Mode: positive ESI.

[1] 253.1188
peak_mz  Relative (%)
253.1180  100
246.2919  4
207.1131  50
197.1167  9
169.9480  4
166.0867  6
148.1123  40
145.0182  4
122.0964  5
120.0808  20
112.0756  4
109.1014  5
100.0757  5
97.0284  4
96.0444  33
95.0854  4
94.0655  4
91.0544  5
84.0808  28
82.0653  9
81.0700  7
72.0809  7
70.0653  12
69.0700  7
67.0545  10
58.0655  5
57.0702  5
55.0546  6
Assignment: The ion is C12H17N2O4+. Class: Carboxylic acids and derivatives. Estimated probability 0.98. It comes off at 118 s.
Fragment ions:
253.1180 = C12H17N2O4+ (precursor)
207.1131 = C11H15N2O2+ (CH2O2 lost)
197.1167 = C11H17O3+ (CN2O lost)
166.0867 = C9H12NO2+ (C3H5NO2 lost)
148.1123 = C10H14N+
122.0964 = C8H12N+
120.0808 = C8H10N+
112.0756 = C6H10NO+
109.1014 = C8H13+
100.0757 = C5H10NO+
97.0284 = C5H5O2+
96.0444 = C5H6NO+
95.0854 = C7H11+
94.0655 = C6H8N+
91.0544 = C7H7+
84.0808 = C5H10N+
82.0653 = C5H8N+
81.0700 = C6H9+
72.0809 = C4H10N+
70.0653 = C4H8N+
69.0700 = C5H9+
67.0545 = C5H7+
58.0655 = C3H8N+
57.0702 = C4H9+
55.0546 = C4H7+

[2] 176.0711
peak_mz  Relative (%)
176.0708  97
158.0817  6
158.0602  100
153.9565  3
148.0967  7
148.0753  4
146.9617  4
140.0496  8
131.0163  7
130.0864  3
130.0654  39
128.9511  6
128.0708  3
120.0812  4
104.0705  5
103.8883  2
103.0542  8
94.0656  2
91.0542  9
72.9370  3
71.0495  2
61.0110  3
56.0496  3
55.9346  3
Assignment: Likely formula C10H9NO2 ([M+H]+, ion C10H10NO2+). Estimated probability 0.88. It comes off at 127 s.
Fragment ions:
176.0708 = C10H10NO2+ (precursor)
158.0602 = C10H8NO+ (H2O lost)
148.0753 = C9H10NO+ (CO lost)
140.0496 = C10H6N+ (2 H2O lost)
130.0654 = C9H8N+ (CH2O2 lost)
120.0812 = C8H10N+ (C2O2 lost)
103.0542 = C8H7+ (C2H3NO2 lost)
91.0542 = C7H7+ (C3H3NO2 lost)

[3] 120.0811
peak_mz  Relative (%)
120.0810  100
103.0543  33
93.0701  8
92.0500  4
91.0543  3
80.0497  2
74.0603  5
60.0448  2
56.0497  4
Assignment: The ion is C8H10N+. Estimated probability 1.00. It comes off at 104 s.
Fragment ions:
120.0810 = C8H10N+ (precursor)
103.0543 = C8H7+ (NH3 lost)
93.0701 = C7H9+ (HCN lost)
92.0500 = C6H6N+ (C2H4 lost)
91.0543 = C7H7+ (CH3N lost)
80.0497 = C5H6N+ (C3H4 lost)
56.0497 = C3H6N+ (C5H4 lost)

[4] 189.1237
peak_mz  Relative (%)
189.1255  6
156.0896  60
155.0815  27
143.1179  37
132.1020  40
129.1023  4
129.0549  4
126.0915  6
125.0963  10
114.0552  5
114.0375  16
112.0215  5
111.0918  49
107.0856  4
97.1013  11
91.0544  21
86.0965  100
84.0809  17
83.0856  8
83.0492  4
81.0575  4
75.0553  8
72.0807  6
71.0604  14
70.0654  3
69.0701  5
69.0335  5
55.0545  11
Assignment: Likely formula C8H16N2O3 ([M+H]+, ion C8H17N2O3+). Estimated probability 0.88. It comes off at 110 s.
Chance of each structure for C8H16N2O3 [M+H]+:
Gly-Ile, CCC(C)C(NC(=O)CN)C(=O)O: 14%
Gly-Leu, CC(C)CC(NC(=O)CN)C(=O)O: 12%
other: 74%
Fragment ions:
189.1255 = C8H17N2O3+ (precursor)
155.0815 = C7H11N2O2+ (CH6O lost)
143.1179 = C7H15N2O+ (CH2O2 lost)
132.1020 = C6H14NO2+ (C2H3NO lost)
129.0549 = C6H9O3+ (C2H8N2 lost)
126.0915 = C7H12NO+ (CH5NO2 lost)
114.0552 = C5H8NO2+ (C3H9NO lost)
111.0918 = C6H11N2+ (C2H6O3 lost)
97.1013 = C7H13+ (CH4N2O3 lost)
91.0544 = C7H7+ (CH10N2O3 lost)
86.0965 = C5H12N+
84.0809 = C5H10N+
83.0856 = C6H11+
83.0492 = C5H7O+
75.0553 = C2H7N2O+
72.0807 = C4H10N+
71.0604 = C3H7N2+
69.0701 = C5H9+
69.0335 = C4H5O+
55.0545 = C4H7+

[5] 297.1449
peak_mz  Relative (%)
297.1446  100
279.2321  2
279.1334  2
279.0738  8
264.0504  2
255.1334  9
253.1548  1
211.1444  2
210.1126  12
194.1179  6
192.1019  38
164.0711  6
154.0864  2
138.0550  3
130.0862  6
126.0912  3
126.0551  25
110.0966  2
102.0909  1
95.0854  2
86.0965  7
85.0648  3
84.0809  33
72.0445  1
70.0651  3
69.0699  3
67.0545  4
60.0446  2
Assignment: Likely formula C14H20N2O5 ([M+H]+, ion C14H21N2O5+). Class: Carboxylic acids and derivatives. Estimated probability 0.95. It comes off at 118 s.
Chance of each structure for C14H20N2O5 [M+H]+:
CC(=O)NC(CCCCn1cc(O)c(=O)cc1C)C(=O)O (in silico): 7%
CC(=O)NC(CCCCn1ccc(=O)c(O)c1C)C(=O)O (in silico): 5%
CC(=O)NC(CCCCNCC(=O)c1ccco1)C(=O)O (in silico): 4%
other: 84%
Fragment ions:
297.1446 = C14H21N2O5+ (precursor)
279.1334 = C14H19N2O4+ (H2O lost)
255.1334 = C12H19N2O4+ (C2H2O lost)
211.1444 = C11H19N2O2+ (C3H2O3 lost)
210.1126 = C11H16NO3+ (C3H5NO2 lost)
194.1179 = C11H16NO2+
192.1019 = C11H14NO2+
164.0711 = C9H10NO2+
154.0864 = C8H12NO2+
138.0550 = C7H8NO2+
130.0862 = C6H12NO2+
126.0912 = C7H12NO+
126.0551 = C6H8NO2+
110.0966 = C7H12N+
95.0854 = C7H11+
86.0965 = C5H12N+
85.0648 = C5H9O+
84.0809 = C5H10N+
70.0651 = C4H8N+
69.0699 = C5H9+
67.0545 = C5H7+
60.0446 = C2H6NO+

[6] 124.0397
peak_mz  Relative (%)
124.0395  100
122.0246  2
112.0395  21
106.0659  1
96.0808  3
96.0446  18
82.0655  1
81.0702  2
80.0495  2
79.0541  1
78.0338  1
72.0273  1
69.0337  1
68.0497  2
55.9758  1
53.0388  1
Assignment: The ion is C6H6NO2+. Estimated probability 1.00. It comes off at 132 s.
Fragment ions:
124.0395 = C6H6NO2+ (precursor)
96.0446 = C5H6NO+ (CO lost)
80.0495 = C5H6N+ (CO2 lost)
78.0338 = C5H4N+ (CH2O2 lost)
69.0337 = C4H5O+ (C2HNO lost)
68.0497 = C4H6N+ (C2O2 lost)
53.0388 = C4H5+ (C2HNO2 lost)

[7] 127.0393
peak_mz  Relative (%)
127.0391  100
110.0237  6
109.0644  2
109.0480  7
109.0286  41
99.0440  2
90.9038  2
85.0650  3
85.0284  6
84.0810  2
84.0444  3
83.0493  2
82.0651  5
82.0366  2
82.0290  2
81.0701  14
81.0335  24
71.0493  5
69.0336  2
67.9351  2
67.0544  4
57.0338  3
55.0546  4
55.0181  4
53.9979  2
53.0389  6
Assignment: The ion is C6H7O3+. Estimated probability 1.00. It comes off at 102 s.
Fragment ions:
127.0391 = C6H7O3+ (precursor)
109.0286 = C6H5O2+ (H2O lost)
99.0440 = C5H7O2+ (CO lost)
85.0284 = C4H5O2+ (C2H2O lost)
83.0493 = C5H7O+ (CO2 lost)
81.0335 = C5H5O+ (CH2O2 lost)
71.0493 = C4H7O+ (C2O2 lost)
69.0336 = C4H5O+ (C2H2O2 lost)
57.0338 = C3H5O+ (C3H2O2 lost)
55.0546 = C4H7+ (C2O3 lost)
55.0181 = C3H3O+ (C3H4O2 lost)
53.0389 = C4H5+ (C2H2O3 lost)

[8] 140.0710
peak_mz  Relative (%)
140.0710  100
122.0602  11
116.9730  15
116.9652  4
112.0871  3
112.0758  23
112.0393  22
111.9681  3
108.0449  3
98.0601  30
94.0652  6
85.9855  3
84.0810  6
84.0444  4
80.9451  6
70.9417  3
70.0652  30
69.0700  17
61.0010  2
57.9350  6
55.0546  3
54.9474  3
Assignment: The ion is C7H10NO2+. Estimated probability 1.00. It comes off at 112 s.
Fragment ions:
140.0710 = C7H10NO2+ (precursor)
122.0602 = C7H8NO+ (H2O lost)
112.0758 = C6H10NO+ (CO lost)
112.0393 = C5H6NO2+ (C2H4 lost)
108.0449 = C6H6NO+ (CH4O lost)
98.0601 = C5H8NO+ (C2H2O lost)
94.0652 = C6H8N+ (CH2O2 lost)
84.0810 = C5H10N+ (C2O2 lost)
84.0444 = C4H6NO+ (C3H4O lost)
70.0652 = C4H8N+ (C3H2O2 lost)
69.0700 = C5H9+ (C2HNO2 lost)
55.0546 = C4H7+ (C3H3NO2 lost)

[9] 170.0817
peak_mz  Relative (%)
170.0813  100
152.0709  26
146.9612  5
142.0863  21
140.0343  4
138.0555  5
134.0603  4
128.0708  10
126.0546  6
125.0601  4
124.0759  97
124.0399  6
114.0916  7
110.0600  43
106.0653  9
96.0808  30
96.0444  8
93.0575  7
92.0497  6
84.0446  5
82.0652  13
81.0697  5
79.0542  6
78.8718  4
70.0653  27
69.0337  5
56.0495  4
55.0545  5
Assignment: The ion is C8H12NO3+. Estimated probability 1.00. It comes off at 127 s.
Fragment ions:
170.0813 = C8H12NO3+ (precursor)
152.0709 = C8H10NO2+ (H2O lost)
142.0863 = C7H12NO2+ (CO lost)
140.0343 = C6H6NO3+ (C2H6 lost)
138.0555 = C7H8NO2+ (CH4O lost)
134.0603 = C8H8NO+ (2 H2O lost)
128.0708 = C6H10NO2+ (C2H2O lost)
126.0546 = C6H8NO2+ (C2H4O lost)
125.0601 = C7H9O2+ (CH3NO lost)
124.0759 = C7H10NO+ (CH2O2 lost)
124.0399 = C6H6NO2+ (C2H6O lost)
114.0916 = C6H12NO+ (C2O2 lost)
110.0600 = C6H8NO+ (C2H4O2 lost)
106.0653 = C7H8N+ (CH2O2 + H2O lost)
96.0808 = C6H10N+ (C2H2O3 lost)
96.0444 = C5H6NO+ (C3H6O2 lost)
92.0497 = C6H6N+ (C2H6O3 lost)
84.0446 = C4H6NO+ (C4H6O2 lost)
82.0652 = C5H8N+ (C3H4O3 lost)
81.0697 = C6H9+ (C2H3NO3 lost)
79.0542 = C6H7+ (C2H5NO3 lost)
70.0653 = C4H8N+
69.0337 = C4H5O+
56.0495 = C3H6N+
55.0545 = C4H7+

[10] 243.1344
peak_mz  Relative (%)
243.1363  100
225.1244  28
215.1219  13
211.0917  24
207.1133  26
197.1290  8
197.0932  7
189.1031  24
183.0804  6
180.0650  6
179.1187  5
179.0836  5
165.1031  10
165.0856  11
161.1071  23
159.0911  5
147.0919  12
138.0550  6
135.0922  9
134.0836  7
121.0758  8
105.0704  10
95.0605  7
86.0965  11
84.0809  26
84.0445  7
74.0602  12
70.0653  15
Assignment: Unassigned. It comes off at 104 s.

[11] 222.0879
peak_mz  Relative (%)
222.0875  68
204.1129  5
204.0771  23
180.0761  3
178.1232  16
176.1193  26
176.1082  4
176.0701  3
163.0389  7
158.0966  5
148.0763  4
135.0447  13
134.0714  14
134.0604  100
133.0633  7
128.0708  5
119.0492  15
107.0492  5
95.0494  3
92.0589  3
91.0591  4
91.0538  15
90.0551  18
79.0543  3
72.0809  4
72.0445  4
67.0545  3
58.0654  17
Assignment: Best ion formula, uncertain: C10H12N3O3+. Estimated probability 0.59. It comes off at 125 s.
Fragment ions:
222.0875 = C10H12N3O3+ (precursor)
204.0771 = C10H10N3O2+ (H2O lost)
163.0389 = C9H7O3+ (CH5N3 lost)
135.0447 = C8H7O2+ (C2H5N3O lost)
134.0714 = C7H8N3+ (C3H4O3 lost)
134.0604 = C8H8NO+ (C2H4N2O2 lost)
128.0708 = C6H10NO2+ (C4H2N2O lost)
119.0492 = C8H7O+
107.0492 = C7H7O+
91.0538 = C7H7+
90.0551 = C3H8NO2+
58.0654 = C3H8N+

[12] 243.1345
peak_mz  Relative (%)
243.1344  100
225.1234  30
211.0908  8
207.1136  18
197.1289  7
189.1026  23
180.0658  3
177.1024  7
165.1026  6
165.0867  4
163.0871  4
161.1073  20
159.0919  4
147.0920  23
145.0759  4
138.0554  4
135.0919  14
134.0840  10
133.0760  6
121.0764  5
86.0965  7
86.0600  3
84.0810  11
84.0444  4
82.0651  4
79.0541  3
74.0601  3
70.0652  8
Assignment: Likely formula C11H18N2O4 ([M+H]+, ion C11H19N2O4+). Class: Diazines. Estimated probability 0.95. It comes off at 96 s.
Fragment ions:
243.1344 = C11H19N2O4+ (precursor)
225.1234 = C11H17N2O3+ (H2O lost)
207.1136 = C11H15N2O2+ (2 H2O lost)
197.1289 = C10H17N2O2+ (CH2O2 lost)
189.1026 = C11H13N2O+ (3 H2O lost)
180.0658 = C9H10NO3+ (C2H9NO lost)
177.1024 = C10H13N2O+ (CH6O3 lost)
165.1026 = C9H13N2O+ (C2H6O3 lost)
165.0867 = C5H13N2O4+ (C6H6 lost)
163.0871 = C9H11N2O+ (C2H8O3 lost)
161.1073 = C10H13N2+ (CH6O4 lost)
159.0919 = C10H11N2+ (CH8O4 lost)
147.0920 = C9H11N2+ (C2H8O4 lost)
145.0759 = C9H9N2+ (C2H10O4 lost)
138.0554 = C7H8NO2+
135.0919 = C8H11N2+
134.0840 = C8H10N2+•
133.0760 = C8H9N2+
121.0764 = C7H9N2+
86.0965 = C5H12N+
86.0600 = C4H8NO+
84.0810 = C5H10N+
84.0444 = C4H6NO+
82.0651 = C5H8N+
79.0541 = C6H7+
74.0601 = C3H8NO+
70.0652 = C4H8N+

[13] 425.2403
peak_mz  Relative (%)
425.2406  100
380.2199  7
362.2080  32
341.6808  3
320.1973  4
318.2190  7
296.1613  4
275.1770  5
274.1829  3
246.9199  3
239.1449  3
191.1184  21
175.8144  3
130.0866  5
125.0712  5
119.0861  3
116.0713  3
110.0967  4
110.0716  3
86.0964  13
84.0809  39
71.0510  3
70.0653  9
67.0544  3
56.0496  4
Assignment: The ion is C20H33N4O6+. Class: Carboxylic acids and derivatives. Estimated probability 0.92. It comes off at 99 s.
Fragment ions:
425.2406 = C20H33N4O6+ (precursor)
380.2199 = C19H30N3O5+ (CH3NO lost)
362.2080 = C19H28N3O4+ (CH5NO2 lost)
320.1973 = C17H26N3O3+
318.2190 = C18H28N3O2+
296.1613 = C14H22N3O4+
275.1770 = C16H23N2O2+
191.1184 = C11H15N2O+
130.0866 = C6H12NO2+
125.0712 = C6H9N2O+
119.0861 = C9H11+
116.0713 = C5H10NO2+
110.0967 = C7H12N+
110.0716 = C5H8N3+
86.0964 = C5H12N+
84.0809 = C5H10N+
70.0653 = C4H8N+
67.0544 = C5H7+
56.0496 = C3H6N+

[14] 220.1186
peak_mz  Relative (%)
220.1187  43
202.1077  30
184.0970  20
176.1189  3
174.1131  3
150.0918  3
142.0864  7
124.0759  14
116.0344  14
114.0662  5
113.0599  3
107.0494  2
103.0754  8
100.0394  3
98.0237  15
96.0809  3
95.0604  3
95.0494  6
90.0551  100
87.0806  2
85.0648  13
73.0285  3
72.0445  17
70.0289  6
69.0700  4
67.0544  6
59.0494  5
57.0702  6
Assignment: C9H17NO5, seen as [M+H]+. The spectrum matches pantothenic acid, CC(C)(CO)C(O)C(=O)NCCC(=O)O (MSI level 2). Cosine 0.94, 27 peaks. It comes off at 100 s.
Fragment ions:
220.1187 = C9H18NO5+ (precursor)
202.1077 = C9H16NO4+ (H2O lost)
184.0970 = C9H14NO3+ (2 H2O lost)
174.1131 = C8H16NO3+ (CH2O2 lost)
142.0864 = C7H12NO2+ (C2H6O3 lost)
124.0759 = C7H10NO+ (C2H8O4 lost)
116.0344 = C4H6NO3+ from *C(=O)NCCC(=O)O
113.0599 = C6H9O2+
103.0754 = C5H11O2+ from *C(O)C(C)(C)CO
100.0394 = C4H6NO2+
98.0237 = C4H4NO2+
96.0809 = C6H10N+
95.0494 = C6H7O+
90.0551 = C3H8NO2+
87.0806 = C5H11O+
85.0648 = C5H9O+
73.0285 = C3H5O2+
72.0445 = C3H6NO+
70.0289 = C3H4NO+
69.0700 = C5H9+
67.0544 = C5H7+
59.0494 = C3H7O+
57.0702 = C4H9+

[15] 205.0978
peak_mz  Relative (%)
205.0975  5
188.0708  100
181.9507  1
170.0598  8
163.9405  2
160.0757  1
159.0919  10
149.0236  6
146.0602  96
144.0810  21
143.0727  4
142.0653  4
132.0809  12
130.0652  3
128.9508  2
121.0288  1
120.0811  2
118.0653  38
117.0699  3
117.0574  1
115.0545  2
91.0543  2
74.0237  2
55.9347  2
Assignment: Putatively Tryptophan (C11H12N2O2, [M+H]+): NC(Cc1c[nH]c2ccccc12)C(=O)O Regioisomers cannot be ruled out by MS2. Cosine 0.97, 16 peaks. It comes off at 130 s.
Fragment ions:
205.0975 = C11H13N2O2+ (precursor)
188.0708 = C11H10NO2+ (NH3 lost)
170.0598 = C11H8NO+ (H2O + NH3 lost)
160.0757 = C10H10NO+ (CH3NO lost)
159.0919 = C10H11N2+ tryptophan immonium
146.0602 = C9H8NO+ (C2H5NO lost)
144.0810 = C10H10N+ (CH3NO2 lost)
142.0653 = C10H8N+ (CH5NO2 lost)
132.0809 = C9H10N+ from *Cc1c[nH]c2ccccc12
130.0652 = C9H8N+ indolylmethyl (quinolinium)
118.0653 = C8H8N+ from *c1c[nH]c2ccccc12
117.0699 = C9H9+ (C2H4N2O2 lost)
115.0545 = C9H7+ (C2H6N2O2 lost)
91.0543 = C7H7+
74.0237 = C2H4NO2+

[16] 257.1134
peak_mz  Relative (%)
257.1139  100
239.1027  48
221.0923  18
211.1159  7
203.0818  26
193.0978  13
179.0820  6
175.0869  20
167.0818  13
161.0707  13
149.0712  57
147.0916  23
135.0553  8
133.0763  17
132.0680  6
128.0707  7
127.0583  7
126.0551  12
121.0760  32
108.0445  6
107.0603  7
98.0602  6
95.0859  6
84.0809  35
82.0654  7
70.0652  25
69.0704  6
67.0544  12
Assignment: Likely formula C11H16N2O5 ([M+H]+, ion C11H17N2O5+). Estimated probability 0.97. It comes off at 105 s.
Fragment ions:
257.1139 = C11H17N2O5+ (precursor)
239.1027 = C11H15N2O4+ (H2O lost)
221.0923 = C11H13N2O3+ (2 H2O lost)
203.0818 = C11H11N2O2+ (3 H2O lost)
193.0978 = C10H13N2O2+ (CH2O2 + H2O lost)
179.0820 = C9H11N2O2+ (C2H6O3 lost)
175.0869 = C10H11N2O+ (CH6O4 lost)
167.0818 = C8H11N2O2+ (C3H6O3 lost)
161.0707 = C9H9N2O+ (C2H8O4 lost)
149.0712 = C8H9N2O+
147.0916 = C9H11N2+
135.0553 = C7H7N2O+
133.0763 = C8H9N2+
128.0707 = C6H10NO2+
126.0551 = C6H8NO2+
121.0760 = C7H9N2+
108.0445 = C6H6NO+
107.0603 = C6H7N2+
98.0602 = C5H8NO+
95.0859 = C7H11+
84.0809 = C5H10N+
82.0654 = C5H8N+
70.0652 = C4H8N+
69.0704 = C5H9+
67.0544 = C5H7+

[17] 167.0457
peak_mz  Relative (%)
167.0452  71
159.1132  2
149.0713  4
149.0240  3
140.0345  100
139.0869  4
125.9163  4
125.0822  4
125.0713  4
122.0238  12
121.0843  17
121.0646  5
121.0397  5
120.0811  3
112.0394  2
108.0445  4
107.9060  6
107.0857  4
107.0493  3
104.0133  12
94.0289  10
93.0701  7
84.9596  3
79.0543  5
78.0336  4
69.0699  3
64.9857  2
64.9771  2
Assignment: Likely formula C7H6N2O3 ([M+H]+, ion C7H7N2O3+). Class: Pyridines and derivatives. Estimated probability 0.95. It comes off at 121 s.
Chance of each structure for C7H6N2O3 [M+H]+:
6-carbamoylpyridine-2-carboxylic acid, NC(=O)c1cccc(C(=O)O)n1: 14%
2-carbamoylpyridine-4-carboxylic acid, NC(=O)c1cc(C(=O)O)ccn1: 5%
other: 81%
Fragment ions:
167.0452 = C7H7N2O3+ (precursor)
140.0345 = C6H6NO3+ (HCN lost)
122.0238 = C6H4NO2+ (CH3NO lost)
121.0397 = C6H5N2O+ (CH2O2 lost)
94.0289 = C5H4NO+ (C2H3NO2 lost)
79.0543 = C6H7+ (CN2O3 lost)
78.0336 = C5H4N+ (C2H3NO3 lost)

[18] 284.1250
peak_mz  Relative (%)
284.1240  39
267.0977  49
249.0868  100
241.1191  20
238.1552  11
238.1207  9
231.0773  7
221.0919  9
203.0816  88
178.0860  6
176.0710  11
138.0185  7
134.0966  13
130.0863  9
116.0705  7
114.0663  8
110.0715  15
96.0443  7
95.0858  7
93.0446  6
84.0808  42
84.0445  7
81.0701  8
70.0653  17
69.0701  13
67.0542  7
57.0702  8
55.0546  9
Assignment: Best ion formula, uncertain: C12H18N3O5+. Estimated probability 0.74. It comes off at 109 s.
Fragment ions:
284.1240 = C12H18N3O5+ (precursor)
267.0977 = C12H15N2O5+ (NH3 lost)
249.0868 = C12H13N2O4+ (H2O + NH3 lost)
241.1191 = C11H17N2O4+ (HNCO lost)
231.0773 = C12H11N2O3+ (2 H2O + NH3 lost)
221.0919 = C11H13N2O3+ (CH5NO2 lost)
203.0816 = C11H11N2O2+ (CH7NO3 lost)
178.0860 = C10H12NO2+
176.0710 = C10H10NO2+
138.0185 = C6H4NO3+
134.0966 = C9H12N+
130.0863 = C6H12NO2+
116.0705 = C5H10NO2+
114.0663 = C4H8N3O+
110.0715 = C5H8N3+
96.0443 = C5H6NO+
95.0858 = C7H11+
93.0446 = C5H5N2+
84.0808 = C5H10N+
84.0445 = C4H6NO+
81.0701 = C6H9+
70.0653 = C4H8N+
69.0701 = C5H9+
67.0542 = C5H7+
57.0702 = C4H9+
55.0546 = C4H7+

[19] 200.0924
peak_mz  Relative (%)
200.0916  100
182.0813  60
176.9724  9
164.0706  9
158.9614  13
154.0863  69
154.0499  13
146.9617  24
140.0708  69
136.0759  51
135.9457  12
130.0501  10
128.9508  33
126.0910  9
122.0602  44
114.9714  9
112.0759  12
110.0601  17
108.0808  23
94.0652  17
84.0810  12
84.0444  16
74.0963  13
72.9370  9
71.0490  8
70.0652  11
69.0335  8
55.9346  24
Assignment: Likely formula C9H13NO4 ([M+H]+, ion C9H14NO4+). Estimated probability 0.70. It comes off at 101 s.
Fragment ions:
200.0916 = C9H14NO4+ (precursor)
182.0813 = C9H12NO3+ (H2O lost)
164.0706 = C9H10NO2+ (2 H2O lost)
154.0863 = C8H12NO2+ (CH2O2 lost)
154.0499 = C7H8NO3+ (C2H6O lost)
140.0708 = C7H10NO2+ (C2H4O2 lost)
136.0759 = C8H10NO+ (CH2O2 + H2O lost)
130.0501 = C5H8NO3+ (C4H6O lost)
126.0910 = C7H12NO+ (C2H2O3 lost)
122.0602 = C7H8NO+ (C2H6O3 lost)
112.0759 = C6H10NO+ (C3H4O3 lost)
110.0601 = C6H8NO+ (C3H6O3 lost)
108.0808 = C7H10N+ (C2H4O4 lost)
94.0652 = C6H8N+
84.0810 = C5H10N+
84.0444 = C4H6NO+
71.0490 = C4H7O+
70.0652 = C4H8N+
69.0335 = C4H5O+

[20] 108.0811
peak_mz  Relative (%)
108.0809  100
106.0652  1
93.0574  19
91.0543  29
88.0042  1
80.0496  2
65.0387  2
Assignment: Likely formula C7H9N ([M+H]+, ion C7H10N+). Class: Benzene and substituted derivatives. Estimated probability 0.99. It comes off at 119 s.
Chance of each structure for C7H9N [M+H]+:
o-Toluidine, Cc1ccccc1N: 17%
4-Methylaniline, Cc1ccc(N)cc1: 13%
other: 70%
Fragment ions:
108.0809 = C7H10N+ (precursor)
93.0574 = C6H7N+•
91.0543 = C7H7+ (NH3 lost)
80.0496 = C5H6N+ (C2H4 lost)
65.0387 = C5H5+ (C2H5N lost)

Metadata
Organism: Mus musculus
Mass spectrometer: Q Exactive
Sample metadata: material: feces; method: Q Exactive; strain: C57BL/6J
Project: Hyperglycemic Gut Antibiotic Resilience
Accession: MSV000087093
